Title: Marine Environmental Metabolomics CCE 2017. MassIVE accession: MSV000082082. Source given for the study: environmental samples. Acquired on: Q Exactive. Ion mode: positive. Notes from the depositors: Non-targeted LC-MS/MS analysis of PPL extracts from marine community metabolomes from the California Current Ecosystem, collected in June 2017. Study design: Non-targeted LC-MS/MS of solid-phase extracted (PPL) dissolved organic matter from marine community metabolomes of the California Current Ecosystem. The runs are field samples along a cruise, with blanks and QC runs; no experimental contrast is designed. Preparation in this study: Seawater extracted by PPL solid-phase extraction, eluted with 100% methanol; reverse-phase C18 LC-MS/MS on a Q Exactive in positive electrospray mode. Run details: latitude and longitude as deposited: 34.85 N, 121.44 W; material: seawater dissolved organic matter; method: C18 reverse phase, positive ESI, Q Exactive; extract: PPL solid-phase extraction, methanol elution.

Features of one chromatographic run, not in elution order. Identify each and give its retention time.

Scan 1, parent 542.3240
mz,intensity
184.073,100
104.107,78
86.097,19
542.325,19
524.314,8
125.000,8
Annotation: lysophosphatidylcholine; LPC 20:5; C28H48NO7P; [M+H]+. RT 586 s.
Peak assignments: 86.097: C5H12N+; 104.107: C5H14NO+; 125.000: C2H6O4P+; 184.073: C5H15NO4P+; 524.314: C28H47NO6P+ (loss of H2O); 542.325: C28H49NO7P+ precursor

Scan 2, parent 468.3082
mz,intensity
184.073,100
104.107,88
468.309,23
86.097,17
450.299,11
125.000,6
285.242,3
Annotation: Lipid: LPC 14:0 (C22H46NO7P, [M+H]+). RT 582 s.
Peak assignments: 86.097: C5H12N+; 104.107: C5H14NO+; 125.000: C2H6O4P+; 184.073: C5H15NO4P+; 450.299: C22H45NO6P+ (loss of H2O); 468.309: C22H47NO7P+ precursor

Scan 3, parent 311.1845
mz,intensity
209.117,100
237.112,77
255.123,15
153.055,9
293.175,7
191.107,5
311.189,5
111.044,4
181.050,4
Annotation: [M+Na]+, C18H26NO2, CC(C)[N+](C)(C)CC(O)COc1cccc2ccccc12, pranolium [level 2]. (Benzenoids > Naphthalenes). RT 554 s.
Peak assignments: 111.044: C6H7O2+; 191.107: C12H15O2+ (loss of C6H11NNa); 209.117: C13H16NNa+•; 237.112: C14H16NNaO+•; 255.123: C14H18NNaO2+•; 311.189: C18H26NNaO2+ precursor

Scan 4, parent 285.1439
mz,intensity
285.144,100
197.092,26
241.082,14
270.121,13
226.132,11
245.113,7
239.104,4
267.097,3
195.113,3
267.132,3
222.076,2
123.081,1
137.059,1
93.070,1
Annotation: Formula C13H20N2O5, ion [M+H]+. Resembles Palythene (CC=CNC1=C(OC)C(=NCC(=O)O)CC(O)(CO)C1) but not peak for peak; possibly an isomer. The spectrum does not separate it from CCC=NC1=C(OC)C(=NCC(=O)O)CC(O)(CO)C1. RT 86 s.
Peak assignments: 195.113: C10H15N2O2+ (loss of C3H6O3); 197.092: C9H13N2O3+ (loss of C4H8O2); 226.132: C11H18N2O3+•; 239.104: C11H15N2O4+ (loss of C2H6O); 241.082: C10H13N2O5+ (loss of C3H8); 270.121: C12H18N2O5+•; 285.144: C13H21N2O5+ precursor

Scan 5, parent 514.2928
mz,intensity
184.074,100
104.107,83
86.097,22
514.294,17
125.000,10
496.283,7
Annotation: LPC 18:5, C26H44NO7P, [M+H]+; lysophosphatidylcholine by its class-specific fragments. RT 562 s.
Peak assignments: 86.097: C5H12N+; 104.107: C5H14NO+; 125.000: C2H6O4P+; 184.074: C5H15NO4P+; 496.283: C26H43NO6P+ (loss of H2O); 514.294: C26H45NO7P+ precursor

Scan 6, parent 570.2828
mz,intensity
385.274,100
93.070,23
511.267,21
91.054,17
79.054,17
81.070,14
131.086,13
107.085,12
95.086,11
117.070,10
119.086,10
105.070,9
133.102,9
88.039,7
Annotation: C28H44NO9P, [M+H]+: LPS 22:6 or an isomer (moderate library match). RT 593 s.
Peak assignments: 91.054: C7H7+; 93.070: C7H9+; 95.086: C7H11+; 105.070: C8H9+; 107.085: C8H11+; 117.070: C9H9+; 119.086: C9H11+; 131.086: C10H11+; 133.102: C10H13+; 385.274: C25H37O3+ (loss of C3H8NO6P)

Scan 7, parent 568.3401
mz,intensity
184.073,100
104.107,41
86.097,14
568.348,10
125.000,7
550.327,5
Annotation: [M+H]+ of LPC 22:6, C30H50NO7P (rule-based lipid annotation). RT 602 s.
Peak assignments: 86.097: C5H12N+; 104.107: C5H14NO+; 125.000: C2H6O4P+; 184.073: C5H15NO4P+

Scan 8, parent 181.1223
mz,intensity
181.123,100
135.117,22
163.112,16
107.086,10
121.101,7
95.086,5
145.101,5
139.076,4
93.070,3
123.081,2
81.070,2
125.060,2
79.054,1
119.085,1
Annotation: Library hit: Dihydroactinidiolide; C11H16O2; [M+H]+; CC1(C)CCCC2(C)OC(=O)C=C12. RT 468 s.
Peak assignments: 79.054: C6H7+ (loss of C5H10O2); 81.070: C6H9+ (loss of C5H8O2); 93.070: C7H9+ (loss of C4H8O2); 95.086: C7H11+ (loss of C4H6O2); 107.086: C8H11+ (loss of C3H6O2); 119.085: C9H11+ (loss of C2H6O2); 121.101: C9H13+ (loss of C2H4O2); 123.081: C8H11O+ (loss of C3H6O); 125.060: C7H9O2+ (loss of C4H8); 135.117: C10H15+ (loss of CH2O2); 139.076: C8H11O2+ (loss of C3H6); 163.112: C11H15O+ (loss of H2O); 181.123: C11H17O2+ precursor

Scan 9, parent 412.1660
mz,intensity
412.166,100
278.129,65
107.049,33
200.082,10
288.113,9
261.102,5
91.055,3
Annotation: Level 2: Coelenteramide | C25H21N3O3 | [M+H]+ | OC(Cc1ccc(O)cc1)=Nc1ncc(-c2ccc(O)cc2)nc1Cc1ccccc1. RT 475 s.
Peak assignments: 91.055: C7H7+ benzyl/tropylium; 107.049: C7H7O+ hydroxybenzyl; 200.082: C11H10N3O+; 261.102: C17H13N2O+ (*c1ncc(-c2ccc(O)cc2)nc1Cc1ccccc1); 278.129: C17H16N3O+ (loss of C8H6O2); 288.113: C18H14N3O+ (loss of C7H8O2); 412.166: C25H22N3O3+ precursor

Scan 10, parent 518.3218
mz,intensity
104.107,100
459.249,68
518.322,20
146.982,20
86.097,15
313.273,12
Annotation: [M+Na]+ of LPC 16:0, C24H50NO7P; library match, given at the level the spectrum supports. Belongs to lysophosphatidylcholine. RT 612 s.
Peak assignments: 86.097: C5H12N+; 104.107: C5H14NO+; 146.982: C2H5NaO4P+; 313.273: C19H37O3+; 459.249: C21H41NaO7P+ (loss of C3H9N); 518.322: C24H50NNaO7P+ precursor

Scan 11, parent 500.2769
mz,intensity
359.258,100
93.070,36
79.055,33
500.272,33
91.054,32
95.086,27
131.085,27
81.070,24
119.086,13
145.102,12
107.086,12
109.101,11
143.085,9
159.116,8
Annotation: [M+H]+ of LPE 20:5, C25H42NO7P (rule-based lipid annotation). RT 581 s.
Peak assignments: 79.055: C6H7+; 81.070: C6H9+; 91.054: C7H7+; 93.070: C7H9+; 95.086: C7H11+; 107.086: C8H11+; 109.101: C8H13+; 119.086: C9H11+; 131.085: C10H11+; 143.085: C11H11+; 359.258: C23H35O3+ (loss of C2H8NO4P); 500.272: C25H43NO7P+ precursor

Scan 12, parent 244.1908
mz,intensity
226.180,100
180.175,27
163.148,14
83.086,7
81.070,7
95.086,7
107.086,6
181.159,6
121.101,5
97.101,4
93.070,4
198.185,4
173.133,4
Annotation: C13H25NO3, seen as [M+H]+. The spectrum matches N-Undecanoylglycine, C(C)CCCCCCCCC(=O)NCC(=O)O (MSI level 2). The spectrum does not place double bonds or branches. Belongs to Carboxylic acids and derivatives. RT 440 s.
Peak assignments: 81.070: C6H9+ (loss of C7H17NO3); 83.086: C6H11+ (loss of C7H15NO3); 95.086: C7H11+ (loss of C6H15NO3); 97.101: C7H13+ (loss of C6H13NO3); 107.086: C8H11+ (loss of C5H15NO3); 121.101: C9H13+ (loss of C4H13NO3); 163.148: C12H19+ (loss of CH7NO3); 173.133: C13H17+ (loss of H9NO3); 180.175: C12H22N+ (loss of CH2O2 + H2O); 181.159: C12H21O+ (loss of CH5NO2); 198.185: C12H24NO+ (loss of CH2O2); 226.180: C13H24NO2+ (loss of H2O)

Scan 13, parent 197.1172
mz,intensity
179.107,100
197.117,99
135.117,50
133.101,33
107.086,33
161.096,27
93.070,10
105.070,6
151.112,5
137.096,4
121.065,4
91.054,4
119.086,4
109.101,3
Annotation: [M+H]+ of Loliolide (C11H16O3); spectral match. CC1(C)CC(O)CC2(C)OC(=O)C=C12. RT 292 s.
Peak assignments: 91.054: C7H7+ (loss of C4H10O3); 93.070: C7H9+ (loss of C4H8O3); 105.070: C8H9+ (loss of C3H8O3); 107.086: C8H11+ (loss of C3H6O3); 109.101: C8H13+ (loss of C3H4O3); 119.086: C9H11+ (loss of C2H6O3); 121.065: C8H9O+ (loss of C3H8O2); 133.101: C10H13+ (loss of CH2O2 + H2O); 135.117: C10H15+ (loss of CH2O3); 137.096: C9H13O+ (loss of C2H4O2); 151.112: C10H15O+ (loss of CH2O2); 161.096: C11H13O+ (loss of 2 H2O); 179.107: C11H15O2+ (loss of H2O); 197.117: C11H17O3+ precursor

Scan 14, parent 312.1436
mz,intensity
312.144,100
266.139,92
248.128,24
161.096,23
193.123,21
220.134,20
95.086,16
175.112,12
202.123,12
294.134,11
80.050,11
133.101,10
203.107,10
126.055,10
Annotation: Level 2: 3-Pyrrolidineacetic acid, 2-carboxy-4-[(1Z,3E,5R)-5-carboxy-1-methyl-1,3-hexadien-1-yl]-, (2S,3S,4S)- | C15H21NO6 | [M+H]+ | CC(=CC=CC(C)C(=O)O)C1CNC(C(=O)O)C1CC(=O)O. Belongs to Organic acids and derivatives / Carboxylic acids and derivatives. RT 198 s.
Peak assignments: 80.050: C5H6N+; 95.086: C7H11+; 126.055: C6H8NO2+ (loss of C9H14O4); 133.101: C10H13+ (loss of C5H9NO6); 161.096: C11H13O+ (loss of C4H9NO5); 175.112: C12H15O+ (loss of C3H7NO5); 193.123: C12H17O2+ (loss of C3H5NO4); 202.123: C13H16NO+ (loss of C2H6O5); 203.107: C13H15O2+ (loss of C2H7NO4); 220.134: C13H18NO2+ (loss of C2H4O4); 248.128: C14H18NO3+ (loss of CH2O2 + H2O); 266.139: C14H20NO4+ (loss of CH2O2); 294.134: C15H20NO5+ (loss of H2O); 312.144: C15H22NO6+ precursor

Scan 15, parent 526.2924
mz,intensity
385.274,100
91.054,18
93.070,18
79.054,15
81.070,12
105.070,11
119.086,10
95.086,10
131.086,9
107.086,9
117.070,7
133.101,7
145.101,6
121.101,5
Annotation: Level 3: LPE 22:6 | C27H44NO7P | [M+H]+. RT 594 s.
Peak assignments: 79.054: C6H7+; 81.070: C6H9+; 91.054: C7H7+; 93.070: C7H9+; 95.086: C7H11+; 105.070: C8H9+; 107.086: C8H11+; 117.070: C9H9+; 119.086: C9H11+; 121.101: C9H13+; 131.086: C10H11+; 133.101: C10H13+; 385.274: C25H37O3+ (loss of C2H8NO4P)

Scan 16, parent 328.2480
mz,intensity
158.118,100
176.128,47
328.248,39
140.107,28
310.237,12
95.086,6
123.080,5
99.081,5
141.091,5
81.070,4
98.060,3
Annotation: C18H33NO4, [M+H]+: CC(C)CC1NC(=O)CCCCCCCC(C)OC(=O)CC1O or an isomer (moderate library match). RT 531 s.
Peak assignments: 123.080: C8H11O+; 140.107: C8H14NO+ (loss of C10H20O3); 158.118: C8H16NO2+ (loss of C10H18O2); 176.128: C8H18NO3+ (loss of C10H16O); 310.237: C18H32NO3+ (loss of H2O); 328.248: C18H34NO4+ precursor

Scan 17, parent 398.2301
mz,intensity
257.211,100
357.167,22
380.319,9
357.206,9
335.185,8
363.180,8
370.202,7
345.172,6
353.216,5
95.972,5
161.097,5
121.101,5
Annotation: LPE 12:0, C17H36NO7P, [M+H]+; lysophosphatidylethanolamine by its class-specific fragments. RT 524 s.
Peak assignments: 121.101: C9H13+; 161.097: C11H13O+; 257.211: C15H29O3+ (loss of C2H8NO4P)

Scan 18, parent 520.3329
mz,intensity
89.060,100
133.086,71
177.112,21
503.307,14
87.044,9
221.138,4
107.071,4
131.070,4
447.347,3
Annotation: Level 2: undecaethylene glycol | C22H46O12 | [M+NH4]+ | OCCOCCOCCOCCOCCOCCOCCOCCOCCOCCOCCO. Compound class: Organic oxygen compounds / Organooxygen compounds. RT 252 s.
Peak assignments: 87.044: C4H7O2+; 89.060: C4H9O2+ (*CCOCCO); 131.070: C6H11O3+; 133.086: C6H13O3+ (*CCOCCOCCO); 177.112: C8H17O4+ (*CCOCCOCCOCCO); 221.138: C10H21O5+ (*CCOCCOCCOCCOCCO); 503.307: C22H47O12+ (loss of NH3)

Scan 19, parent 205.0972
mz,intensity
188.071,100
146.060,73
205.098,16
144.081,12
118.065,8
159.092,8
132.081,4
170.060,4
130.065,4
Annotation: Putatively Tryptophan (C11H12N2O2, [M+H]+): NC(Cc1c[nH]c2ccccc12)C(=O)O Could also be O=C(O)CNCc1c[nH]c2ccccc12. Class: Organoheterocyclic compounds / Indoles and derivatives. RT 147 s.
Peak assignments: 118.065: C8H8N+ (loss of C3H5NO2); 130.065: C9H8N+ (loss of C2H5NO2); 132.081: C9H10N+ (loss of C2H3NO2); 144.081: C10H10N+ (loss of CH3NO2); 146.060: C9H8NO+ (loss of C2H5NO); 159.092: C10H11N2+ (loss of CH2O2); 170.060: C11H8NO+ (loss of H2O + NH3); 188.071: C11H10NO2+ (loss of NH3); 205.098: C11H13N2O2+ precursor
